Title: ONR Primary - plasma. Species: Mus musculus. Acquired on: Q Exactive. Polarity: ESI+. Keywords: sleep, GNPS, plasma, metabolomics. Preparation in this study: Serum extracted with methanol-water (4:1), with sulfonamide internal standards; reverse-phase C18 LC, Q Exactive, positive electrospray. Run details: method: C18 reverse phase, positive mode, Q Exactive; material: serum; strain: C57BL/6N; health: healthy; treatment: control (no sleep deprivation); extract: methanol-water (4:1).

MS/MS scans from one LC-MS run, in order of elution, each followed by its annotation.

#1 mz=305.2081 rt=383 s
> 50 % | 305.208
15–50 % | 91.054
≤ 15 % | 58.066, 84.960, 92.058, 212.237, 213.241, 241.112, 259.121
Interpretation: The ion is C17H30NaO3+. Another ion of the same compound would help confirm this.
Peak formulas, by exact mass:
- m/z 305.208 C17H30NaO3+ precursor
- m/z 91.054 C7H7+

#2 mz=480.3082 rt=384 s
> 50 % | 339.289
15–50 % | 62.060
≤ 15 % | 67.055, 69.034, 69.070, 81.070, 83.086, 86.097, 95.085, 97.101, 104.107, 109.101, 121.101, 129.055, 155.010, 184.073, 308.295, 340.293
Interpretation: Fragments are those of a lysophosphatidylethanolamine. Mass fits LPE 18:1, C23H46NO7P, as [M+H]+. Double-bond position and branching are not determined.
Peak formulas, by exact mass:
- m/z 339.289 C21H39O3+
- m/z 308.295 C20H38NO+
- m/z 155.010 C3H8O5P+
- m/z 129.055 C6H9O3+
- m/z 121.101 C9H13+
- m/z 109.101 C8H13+
- m/z 97.101 C7H13+
- m/z 95.085 C7H11+
- m/z 83.086 C6H11+
- m/z 81.070 C6H9+
- m/z 69.070 C5H9+
- m/z 69.034 C4H5O+
- m/z 67.055 C5H7+
- m/z 62.060 C2H8NO+

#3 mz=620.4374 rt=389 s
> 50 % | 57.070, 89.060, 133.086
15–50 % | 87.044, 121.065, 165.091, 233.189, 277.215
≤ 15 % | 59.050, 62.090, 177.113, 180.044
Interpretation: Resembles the [M+NH4]+ spectrum of Nonoxynol-9 (CCCCCCCCCc1ccc(OCCOCCOCCOCCOCCOCCOCCOCCOCCO)cc1, m/z 634.4525); the precursor differs by -CH2. 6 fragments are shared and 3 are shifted. Formula C32H58O10, [M+NH4]+. Likely change: one CH2 fewer (demethylated form or lower homolog). The scaffold is a hypothesis.
Peak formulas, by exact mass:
- m/z 277.215 C18H29O2+
- m/z 233.189 C16H25O+
- m/z 177.113 C8H17O4+
- m/z 165.091 C10H13O2+
- m/z 133.086 C6H13O3+
- m/z 121.065 C8H9O+
- m/z 89.060 C4H9O2+
- m/z 87.044 C4H7O2+
- m/z 57.070 C4H9+

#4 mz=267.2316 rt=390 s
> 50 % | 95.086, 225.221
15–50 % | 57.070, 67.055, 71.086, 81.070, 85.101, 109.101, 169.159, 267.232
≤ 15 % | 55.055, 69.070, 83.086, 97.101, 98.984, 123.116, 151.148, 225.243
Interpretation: The ion is C17H31O2+. Likely class: Fatty Acyls.
Peak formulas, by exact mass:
- m/z 267.232 C17H31O2+ precursor
- m/z 225.221 C15H29O+ (C2H2O lost)
- m/z 169.159 C11H21O+ (C6H10O lost)
- m/z 151.148 C11H19+
- m/z 123.116 C9H15+
- m/z 109.101 C8H13+
- m/z 97.101 C7H13+
- m/z 95.086 C7H11+
- m/z 85.101 C6H13+
- m/z 83.086 C6H11+
- m/z 81.070 C6H9+
- m/z 71.086 C5H11+
- m/z 69.070 C5H9+
- m/z 67.055 C5H7+
- m/z 57.070 C4H9+
- m/z 55.055 C4H7+

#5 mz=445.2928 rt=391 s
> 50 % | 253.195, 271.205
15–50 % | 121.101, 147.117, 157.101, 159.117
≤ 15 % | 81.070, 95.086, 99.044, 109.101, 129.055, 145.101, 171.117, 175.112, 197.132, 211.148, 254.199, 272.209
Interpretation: Ion C27H41O5+, likely [M+H]+ of C27H40O5; structure open. Likely class: Steroids and steroid derivatives.
Peak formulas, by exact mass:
- m/z 271.205 C19H27O+
- m/z 253.195 C19H25+
- m/z 211.148 C16H19+
- m/z 197.132 C15H17+
- m/z 175.112 C12H15O+
- m/z 171.117 C13H15+
- m/z 159.117 C12H15+
- m/z 157.101 C12H13+
- m/z 147.117 C11H15+
- m/z 145.101 C11H13+
- m/z 129.055 C6H9O3+
- m/z 121.101 C9H13+
- m/z 109.101 C8H13+
- m/z 99.044 C5H7O2+
- m/z 95.086 C7H11+
- m/z 81.070 C6H9+

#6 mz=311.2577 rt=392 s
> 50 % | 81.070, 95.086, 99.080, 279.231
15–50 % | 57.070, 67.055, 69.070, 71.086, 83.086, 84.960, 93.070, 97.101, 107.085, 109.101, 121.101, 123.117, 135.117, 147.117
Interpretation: The ion is C19H35O3+.
Peak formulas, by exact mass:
- m/z 279.231 C18H31O2+ (CH4O lost)
- m/z 147.117 C11H15+
- m/z 135.117 C10H15+
- m/z 123.117 C9H15+
- m/z 121.101 C9H13+
- m/z 109.101 C8H13+
- m/z 107.085 C8H11+
- m/z 99.080 C6H11O+
- m/z 97.101 C7H13+
- m/z 95.086 C7H11+
- m/z 93.070 C7H9+
- m/z 83.086 C6H11+
- m/z 81.070 C6H9+
- m/z 71.086 C5H11+
- m/z 69.070 C5H9+
- m/z 67.055 C5H7+
- m/z 57.070 C4H9+

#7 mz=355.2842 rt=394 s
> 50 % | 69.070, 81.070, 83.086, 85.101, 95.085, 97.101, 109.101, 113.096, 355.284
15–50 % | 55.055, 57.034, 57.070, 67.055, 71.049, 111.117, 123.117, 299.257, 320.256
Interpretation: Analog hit: MG 16:1 | [M+H-H2O]+ | delta +44.0262 | +C2H4O. (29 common, 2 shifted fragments) Ion formula C21H39O4+. The formula is firmer than the structure.
Peak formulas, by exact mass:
- m/z 355.284 C21H39O4+ precursor
- m/z 123.117 C9H15+
- m/z 113.096 C7H13O+
- m/z 111.117 C8H15+
- m/z 109.101 C8H13+
- m/z 97.101 C7H13+
- m/z 95.085 C7H11+
- m/z 85.101 C6H13+
- m/z 83.086 C6H11+
- m/z 81.070 C6H9+
- m/z 71.049 C4H7O+
- m/z 69.070 C5H9+
- m/z 67.055 C5H7+
- m/z 57.070 C4H9+
- m/z 57.034 C3H5O+
- m/z 55.055 C4H7+

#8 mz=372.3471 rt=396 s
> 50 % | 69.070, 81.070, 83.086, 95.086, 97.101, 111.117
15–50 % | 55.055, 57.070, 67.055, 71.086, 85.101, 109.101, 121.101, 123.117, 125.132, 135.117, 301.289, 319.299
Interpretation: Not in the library, but it fragments like FA 22:1 amide offset by +34.0055 = +H2O2. 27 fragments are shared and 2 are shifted. Ion C22H46NO3+, neutral C22H45NO3. Treat the relationship as a lead only.
Peak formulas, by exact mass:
- m/z 135.117 C10H15+
- m/z 125.132 C9H17+
- m/z 123.117 C9H15+
- m/z 121.101 C9H13+
- m/z 111.117 C8H15+
- m/z 109.101 C8H13+
- m/z 97.101 C7H13+
- m/z 95.086 C7H11+
- m/z 85.101 C6H13+
- m/z 83.086 C6H11+
- m/z 81.070 C6H9+
- m/z 71.086 C5H11+
- m/z 69.070 C5H9+
- m/z 67.055 C5H7+
- m/z 57.070 C4H9+
- m/z 55.055 C4H7+

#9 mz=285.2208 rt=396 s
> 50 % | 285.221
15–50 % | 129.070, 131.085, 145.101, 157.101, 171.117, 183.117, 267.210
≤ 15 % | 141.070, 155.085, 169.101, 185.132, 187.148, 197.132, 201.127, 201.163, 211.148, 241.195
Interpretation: The ion is C20H29O+.
Peak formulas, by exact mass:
- m/z 285.221 C20H29O+ precursor
- m/z 267.210 C20H27+ (H2O lost)
- m/z 241.195 C18H25+ (C2H4O lost)
- m/z 211.148 C16H19+ (C4H10O lost)
- m/z 201.163 C15H21+ (C5H8O lost)
- m/z 201.127 C14H17O+ (C6H12 lost)
- m/z 197.132 C15H17+ (C5H12O lost)
- m/z 187.148 C14H19+ (C6H10O lost)
- m/z 185.132 C14H17+
- m/z 183.117 C14H15+
- m/z 171.117 C13H15+
- m/z 169.101 C13H13+
- m/z 157.101 C12H13+
- m/z 155.085 C12H11+
- m/z 145.101 C11H13+
- m/z 141.070 C11H9+
- m/z 131.085 C10H11+
- m/z 129.070 C10H9+

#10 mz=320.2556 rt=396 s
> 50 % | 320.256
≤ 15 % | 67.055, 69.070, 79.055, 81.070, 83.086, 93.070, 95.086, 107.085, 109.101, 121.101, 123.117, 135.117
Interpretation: The ion is C18H35NNaO2+. Another ion of the same compound would help confirm this.
Peak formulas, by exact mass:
- m/z 320.256 C18H35NNaO2+ precursor
- m/z 135.117 C10H15+
- m/z 123.117 C9H15+
- m/z 121.101 C9H13+
- m/z 109.101 C8H13+
- m/z 107.085 C8H11+
- m/z 95.086 C7H11+
- m/z 93.070 C7H9+
- m/z 83.086 C6H11+
- m/z 81.070 C6H9+
- m/z 79.055 C6H7+
- m/z 69.070 C5H9+
- m/z 67.055 C5H7+

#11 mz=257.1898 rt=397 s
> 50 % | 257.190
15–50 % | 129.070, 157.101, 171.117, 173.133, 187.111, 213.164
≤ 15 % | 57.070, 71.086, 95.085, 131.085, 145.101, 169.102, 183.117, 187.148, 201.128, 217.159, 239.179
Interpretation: The ion is C18H25O+.
Peak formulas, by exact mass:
- m/z 257.190 C18H25O+ precursor
- m/z 239.179 C18H23+ (H2O lost)
- m/z 217.159 C15H21O+ (C3H4 lost)
- m/z 213.164 C16H21+ (C2H4O lost)
- m/z 201.128 C14H17O+ (C4H8 lost)
- m/z 187.148 C14H19+ (C4H6O lost)
- m/z 187.111 C13H15O+ (C5H10 lost)
- m/z 183.117 C14H15+ (C4H10O lost)
- m/z 173.133 C13H17+ (C5H8O lost)
- m/z 171.117 C13H15+ (C5H10O lost)
- m/z 169.102 C13H13+ (C5H12O lost)
- m/z 157.101 C12H13+
- m/z 145.101 C11H13+
- m/z 131.085 C10H11+
- m/z 129.070 C10H9+
- m/z 95.085 C7H11+
- m/z 71.086 C5H11+
- m/z 57.070 C4H9+

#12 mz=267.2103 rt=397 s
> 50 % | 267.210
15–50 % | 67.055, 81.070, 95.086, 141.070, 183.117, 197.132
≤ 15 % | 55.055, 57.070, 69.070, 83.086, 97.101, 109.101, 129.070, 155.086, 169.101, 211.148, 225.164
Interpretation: The ion is C20H27+.
Peak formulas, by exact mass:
- m/z 267.210 C20H27+ precursor
- m/z 225.164 C17H21+ (C3H6 lost)
- m/z 211.148 C16H19+ (C4H8 lost)
- m/z 197.132 C15H17+ (C5H10 lost)
- m/z 183.117 C14H15+ (C6H12 lost)
- m/z 169.101 C13H13+ (C7H14 lost)
- m/z 155.086 C12H11+
- m/z 141.070 C11H9+
- m/z 129.070 C10H9+
- m/z 109.101 C8H13+
- m/z 97.101 C7H13+
- m/z 95.086 C7H11+
- m/z 83.086 C6H11+
- m/z 81.070 C6H9+
- m/z 69.070 C5H9+
- m/z 67.055 C5H7+
- m/z 57.070 C4H9+
- m/z 55.055 C4H7+

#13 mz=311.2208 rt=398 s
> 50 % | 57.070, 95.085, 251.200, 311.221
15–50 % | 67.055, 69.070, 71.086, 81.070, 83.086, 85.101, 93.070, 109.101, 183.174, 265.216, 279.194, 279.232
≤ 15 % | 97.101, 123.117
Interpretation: The ion is C18H31O4+.
Peak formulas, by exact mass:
- m/z 311.221 C18H31O4+ precursor
- m/z 279.194 C17H27O3+ (CH4O lost)
- m/z 265.216 C17H29O2+ (CH2O2 lost)
- m/z 251.200 C16H27O2+ (C2H4O2 lost)
- m/z 183.174 C12H23O+
- m/z 123.117 C9H15+
- m/z 109.101 C8H13+
- m/z 97.101 C7H13+
- m/z 95.085 C7H11+
- m/z 93.070 C7H9+
- m/z 85.101 C6H13+
- m/z 83.086 C6H11+
- m/z 81.070 C6H9+
- m/z 71.086 C5H11+
- m/z 69.070 C5H9+
- m/z 67.055 C5H7+
- m/z 57.070 C4H9+

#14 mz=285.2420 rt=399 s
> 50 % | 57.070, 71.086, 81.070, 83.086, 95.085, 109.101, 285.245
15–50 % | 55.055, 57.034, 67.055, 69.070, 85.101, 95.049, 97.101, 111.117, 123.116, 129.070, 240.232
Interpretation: Not annotated.

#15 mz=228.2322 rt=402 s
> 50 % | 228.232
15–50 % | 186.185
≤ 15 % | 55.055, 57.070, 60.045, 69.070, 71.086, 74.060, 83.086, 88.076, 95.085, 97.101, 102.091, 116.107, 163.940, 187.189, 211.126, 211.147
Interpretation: Ion C14H30NO+, likely [M+H]+ of C14H29NO; structure open.
Peak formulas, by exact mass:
- m/z 228.232 C14H30NO+ precursor
- m/z 186.185 C11H24NO+ (C3H6 lost)
- m/z 116.107 C6H14NO+
- m/z 102.091 C5H12NO+
- m/z 97.101 C7H13+
- m/z 95.085 C7H11+
- m/z 88.076 C4H10NO+
- m/z 83.086 C6H11+
- m/z 74.060 C3H8NO+
- m/z 71.086 C5H11+
- m/z 69.070 C5H9+
- m/z 60.045 C2H6NO+
- m/z 57.070 C4H9+
- m/z 55.055 C4H7+

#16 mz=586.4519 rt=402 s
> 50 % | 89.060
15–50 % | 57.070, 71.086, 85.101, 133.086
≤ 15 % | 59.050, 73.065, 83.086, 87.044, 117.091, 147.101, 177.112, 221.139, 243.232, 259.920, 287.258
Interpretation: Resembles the [M+NH4]+ spectrum of Polidocanol (CCCCCCCCCCCCOCCOCCOCCOCCOCCOCCOCCOCCOCCO, m/z 600.4681); the precursor differs by -CH2. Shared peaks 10, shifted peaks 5. Formula C29H60O10, [M+NH4]+. Most simply one CH2 fewer (demethylated form or lower homolog), position undetermined. The link is tentative.
Peak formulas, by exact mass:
- m/z 287.258 C17H35O3+
- m/z 243.232 C15H31O2+
- m/z 221.139 C10H21O5+
- m/z 177.112 C8H17O4+
- m/z 147.101 C7H15O3+
- m/z 133.086 C6H13O3+
- m/z 117.091 C6H13O2+
- m/z 89.060 C4H9O2+
- m/z 87.044 C4H7O2+
- m/z 85.101 C6H13+
- m/z 83.086 C6H11+
- m/z 73.065 C4H9O+
- m/z 71.086 C5H11+
- m/z 59.050 C3H7O+
- m/z 57.070 C4H9+

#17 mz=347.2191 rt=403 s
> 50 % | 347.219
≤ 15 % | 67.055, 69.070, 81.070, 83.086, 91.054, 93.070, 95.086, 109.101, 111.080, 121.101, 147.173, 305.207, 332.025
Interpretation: The ion is C19H32NaO4+. Another ion of the same compound would help confirm this.
Peak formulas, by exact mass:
- m/z 347.219 C19H32NaO4+ precursor
- m/z 121.101 C9H13+
- m/z 111.080 C7H11O+
- m/z 109.101 C8H13+
- m/z 95.086 C7H11+
- m/z 93.070 C7H9+
- m/z 91.054 C7H7+
- m/z 83.086 C6H11+
- m/z 81.070 C6H9+
- m/z 69.070 C5H9+
- m/z 67.055 C5H7+

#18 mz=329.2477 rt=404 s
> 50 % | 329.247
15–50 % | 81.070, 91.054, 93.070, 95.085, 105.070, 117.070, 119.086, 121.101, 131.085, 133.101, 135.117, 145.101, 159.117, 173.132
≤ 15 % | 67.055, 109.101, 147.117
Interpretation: The ion is C22H33O2+.
Peak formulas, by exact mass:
- m/z 329.247 C22H33O2+ precursor
- m/z 173.132 C13H17+
- m/z 159.117 C12H15+
- m/z 147.117 C11H15+
- m/z 145.101 C11H13+
- m/z 135.117 C10H15+
- m/z 133.101 C10H13+
- m/z 131.085 C10H11+
- m/z 121.101 C9H13+
- m/z 119.086 C9H11+
- m/z 117.070 C9H9+
- m/z 109.101 C8H13+
- m/z 105.070 C8H9+
- m/z 95.085 C7H11+
- m/z 93.070 C7H9+
- m/z 91.054 C7H7+
- m/z 81.070 C6H9+
- m/z 67.055 C5H7+

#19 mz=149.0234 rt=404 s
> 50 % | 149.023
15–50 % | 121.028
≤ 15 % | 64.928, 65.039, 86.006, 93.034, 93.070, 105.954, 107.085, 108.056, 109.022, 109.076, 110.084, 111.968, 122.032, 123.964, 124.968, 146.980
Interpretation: The ion is C8H5O3+.
Peak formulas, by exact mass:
- m/z 149.023 C8H5O3+ precursor
- m/z 121.028 C7H5O2+ (CO lost)
- m/z 93.034 C6H5O+ (C2O2 lost)
- m/z 65.039 C5H5+ (C3O3 lost)

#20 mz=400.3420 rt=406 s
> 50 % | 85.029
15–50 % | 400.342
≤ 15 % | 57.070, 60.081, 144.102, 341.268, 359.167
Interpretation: The ion is C23H46NO4+. Likely class: Fatty Acyls.
Peak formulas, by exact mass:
- m/z 400.342 C23H46NO4+ precursor
- m/z 341.268 C20H37O4+ (C3H9N lost)
- m/z 85.029 C4H5O2+
- m/z 60.081 C3H10N+

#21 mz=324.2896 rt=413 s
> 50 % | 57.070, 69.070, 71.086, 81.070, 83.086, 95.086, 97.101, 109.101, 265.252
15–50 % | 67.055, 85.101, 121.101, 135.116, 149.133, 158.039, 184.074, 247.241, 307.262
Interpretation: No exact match. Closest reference: FA 18:1 amide ([M+H]+ 282.2791), shifted by +42.0106 (+C2H2O). (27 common, 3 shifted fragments) So [M+H]+ of C20H37NO2. The scaffold is a hypothesis.
Peak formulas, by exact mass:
- m/z 307.262 C20H35O2+ (NH3 lost)
- m/z 265.252 C18H33O+ (C2H5NO lost)
- m/z 247.241 C18H31+ (C2H7NO2 lost)
- m/z 149.133 C11H17+
- m/z 135.116 C10H15+
- m/z 121.101 C9H13+
- m/z 109.101 C8H13+
- m/z 97.101 C7H13+
- m/z 95.086 C7H11+
- m/z 85.101 C6H13+
- m/z 83.086 C6H11+
- m/z 81.070 C6H9+
- m/z 71.086 C5H11+
- m/z 69.070 C5H9+
- m/z 67.055 C5H7+
- m/z 57.070 C4H9+

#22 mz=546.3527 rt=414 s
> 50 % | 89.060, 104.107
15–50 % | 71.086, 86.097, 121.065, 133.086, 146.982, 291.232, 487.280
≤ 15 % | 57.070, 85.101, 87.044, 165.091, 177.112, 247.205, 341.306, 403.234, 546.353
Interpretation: C26H54NO7P, [M+Na]+: LPC 18:0 or an isomer (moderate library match). Compound class: lysophosphatidylcholine.
Peak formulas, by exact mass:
- m/z 546.353 C26H54NNaO7P+ precursor
- m/z 487.280 C23H45NaO7P+ (C3H9N lost)
- m/z 341.306 C21H41O3+
- m/z 291.232 C19H31O2+
- m/z 146.982 C2H5NaO4P+
- m/z 121.065 C8H9O+
- m/z 104.107 C5H14NO+
- m/z 86.097 C5H12N+

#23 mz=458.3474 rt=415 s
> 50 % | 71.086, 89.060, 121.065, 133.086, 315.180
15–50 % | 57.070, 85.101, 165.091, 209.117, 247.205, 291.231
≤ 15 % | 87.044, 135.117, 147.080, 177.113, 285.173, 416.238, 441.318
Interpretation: The ion is C25H48NO6+. Likely class: Benzene and substituted derivatives.
Peak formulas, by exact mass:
- m/z 315.180 C16H27O6+
- m/z 247.205 C17H27O+
- m/z 209.117 C12H17O3+
- m/z 165.091 C10H13O2+
- m/z 147.080 C10H11O+
- m/z 135.117 C10H15+
- m/z 121.065 C8H9O+
- m/z 87.044 C4H7O2+
- m/z 85.101 C6H13+
- m/z 71.086 C5H11+
- m/z 57.070 C4H9+

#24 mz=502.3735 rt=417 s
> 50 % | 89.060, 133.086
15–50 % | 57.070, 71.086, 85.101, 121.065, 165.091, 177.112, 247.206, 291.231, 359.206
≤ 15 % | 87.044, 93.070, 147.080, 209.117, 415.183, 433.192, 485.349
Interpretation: The ion is C27H52NO7+. Likely class: Benzene and substituted derivatives.
Peak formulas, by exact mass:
- m/z 359.206 C18H31O7+
- m/z 247.206 C17H27O+
- m/z 209.117 C12H17O3+
- m/z 165.091 C10H13O2+
- m/z 147.080 C10H11O+
- m/z 121.065 C8H9O+
- m/z 93.070 C7H9+
- m/z 87.044 C4H7O2+
- m/z 85.101 C6H13+
- m/z 71.086 C5H11+
- m/z 57.070 C4H9+

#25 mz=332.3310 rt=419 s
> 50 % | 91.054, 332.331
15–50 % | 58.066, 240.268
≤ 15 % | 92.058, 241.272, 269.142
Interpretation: The ion is C23H42N+. Likely class: Benzene and substituted derivatives.
Peak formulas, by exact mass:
- m/z 332.331 C23H42N+ precursor
- m/z 240.268 C16H34N+ (C7H8 lost)
- m/z 91.054 C7H7+
- m/z 58.066 C3H8N+

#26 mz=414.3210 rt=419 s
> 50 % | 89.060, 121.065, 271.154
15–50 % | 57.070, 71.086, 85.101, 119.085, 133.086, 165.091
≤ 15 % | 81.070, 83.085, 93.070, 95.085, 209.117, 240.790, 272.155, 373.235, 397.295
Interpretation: The ion is C23H44NO5+.
Peak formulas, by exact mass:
- m/z 397.295 C23H41O5+ (NH3 lost)
- m/z 271.154 C14H23O5+
- m/z 209.117 C12H17O3+
- m/z 165.091 C10H13O2+
- m/z 121.065 C8H9O+
- m/z 119.085 C9H11+
- m/z 95.085 C7H11+
- m/z 93.070 C7H9+
- m/z 85.101 C6H13+
- m/z 83.085 C6H11+
- m/z 81.070 C6H9+
- m/z 71.086 C5H11+
- m/z 57.070 C4H9+

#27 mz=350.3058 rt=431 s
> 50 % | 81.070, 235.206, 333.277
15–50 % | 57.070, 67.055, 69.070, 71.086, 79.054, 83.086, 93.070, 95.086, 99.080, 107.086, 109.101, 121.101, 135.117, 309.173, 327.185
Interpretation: The ion is C22H40NO2+.
Peak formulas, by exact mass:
- m/z 235.206 C16H27O+
- m/z 135.117 C10H15+
- m/z 121.101 C9H13+
- m/z 109.101 C8H13+
- m/z 107.086 C8H11+
- m/z 99.080 C6H11O+
- m/z 95.086 C7H11+
- m/z 93.070 C7H9+
- m/z 83.086 C6H11+
- m/z 81.070 C6H9+
- m/z 79.054 C6H7+
- m/z 71.086 C5H11+
- m/z 69.070 C5H9+
- m/z 67.055 C5H7+
- m/z 57.070 C4H9+

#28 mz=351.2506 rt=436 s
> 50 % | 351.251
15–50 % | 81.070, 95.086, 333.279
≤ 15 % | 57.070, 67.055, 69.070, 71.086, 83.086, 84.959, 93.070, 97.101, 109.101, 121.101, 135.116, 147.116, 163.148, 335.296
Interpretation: The ion is C19H36NaO4+. Another ion of the same compound would help confirm this.
Peak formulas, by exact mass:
- m/z 351.251 C19H36NaO4+ precursor
- m/z 163.148 C12H19+
- m/z 147.116 C11H15+
- m/z 135.116 C10H15+
- m/z 121.101 C9H13+
- m/z 109.101 C8H13+
- m/z 97.101 C7H13+
- m/z 95.086 C7H11+
- m/z 93.070 C7H9+
- m/z 83.086 C6H11+
- m/z 81.070 C6H9+
- m/z 71.086 C5H11+
- m/z 69.070 C5H9+
- m/z 67.055 C5H7+
- m/z 57.070 C4H9+

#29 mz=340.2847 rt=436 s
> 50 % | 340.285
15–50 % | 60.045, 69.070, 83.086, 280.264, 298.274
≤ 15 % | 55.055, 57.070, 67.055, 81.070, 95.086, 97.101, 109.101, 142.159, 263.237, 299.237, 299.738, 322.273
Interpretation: Ion C20H38NO3+, likely [M+H]+ of C20H37NO3; structure open. Likely class: Fatty Acyls.
Peak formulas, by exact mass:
- m/z 340.285 C20H38NO3+ precursor
- m/z 298.274 C18H36NO2+ (C2H2O lost)
- m/z 280.264 C18H34NO+ (C2H4O2 lost)
- m/z 263.237 C18H31O+ (C2H7NO2 lost)
- m/z 142.159 C9H20N+
- m/z 109.101 C8H13+
- m/z 97.101 C7H13+
- m/z 95.086 C7H11+
- m/z 83.086 C6H11+
- m/z 81.070 C6H9+
- m/z 69.070 C5H9+
- m/z 67.055 C5H7+
- m/z 60.045 C2H6NO+
- m/z 57.070 C4H9+
- m/z 55.055 C4H7+
